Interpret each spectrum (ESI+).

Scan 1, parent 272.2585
86.061:18[C4H8NO+] 95.084:10 100.076:35[C5H10NO+] 102.090:9[C5H12NO+] 104.071:6[C4H10NO2+] 106.086:12[C4H12NO2+] 193.115:6 212.242:8 230.249:9[C14H32NO+ (C2H2O lost)] 254.248:100[C16H32NO+ (H2O lost)] 255.254:17 256.261:23 257.268:6 272.256:17[C16H34NO2+ precursor]
What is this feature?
Likely formula C16H33NO2 ([M+H]+, ion C16H34NO2+). Estimated probability 0.72. RT = 5.4 min

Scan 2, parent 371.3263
46.055:9 95.088:14 104.070:8[C4H10NO2+] 109.104:10 115.096:10 121.053:10 136.920:9 151.044:9 169.006:9 211.209:9 268.263:100[C17H34NO+] 269.266:16 289.916:10 310.959:10
Which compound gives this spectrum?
Ion formula C21H43N2O3+; adduct and structure open. Estimated probability 0.93. RT = 5.9 min

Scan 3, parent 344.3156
82.076:6 86.100:6 88.077:23[C4H10NO+] 91.062:6 95.087:16 105.033:7 106.087:40[C4H12NO2+] 177.131:12 217.164:6 240.823:6 273.196:6 283.264:100[C18H35O2+ (C2H7NO lost)] 284.268:35 344.312:14[C20H42NO3+ precursor]
What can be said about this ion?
Likely formula C20H41NO3 ([M+H]+, ion C20H42NO3+). Class: Fatty Acyls. Estimated probability 0.96. RT = 6.7 min.
Candidates for C20H41NO3 [M+H]+, with the chance of each: N,N-bis(2-hydroxyethyl)hexadecanamide, CCCCCCCCCCCCCCCC(=O)N(CCO)CCO: 0.44; other: 0.56

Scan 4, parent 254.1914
91.056:7 107.085:15[C8H11+] 119.074:12 120.082:100[C8H10N+] 121.084:12 135.109:7 168.084:8 169.088:12 170.097:63[C12H12N+ (C6H12 lost)] 196.114:56[C14H14N+ (C4H10 lost)] 197.113:9 212.144:14[C15H18N+ (C3H6 lost)] 213.151:8 254.191:94[C18H24N+ precursor]
Best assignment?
Ion formula C18H24N+; adduct and structure open. Estimated probability 1.00. RT = 7.9 min

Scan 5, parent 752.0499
87.045:100[C4H7O2+] 115.077:10[C6H11O2+] 117.093:27 145.091:10 157.127:11 175.140:17 203.133:67 204.134:22 229.149:12 233.178:15 261.178:17 349.261:11 417.253:11 475.302:15
Which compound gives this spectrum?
Level 4: C26H20BrF2N9O11 | [M+H]+. RT = 9.6 min

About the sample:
Mass spectrometer: maXis
Method: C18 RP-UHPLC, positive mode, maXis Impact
Run type: blank
Title: Breast Milk metabolomics - Solvent Screen - take 2
Keywords: human samples, breast milk
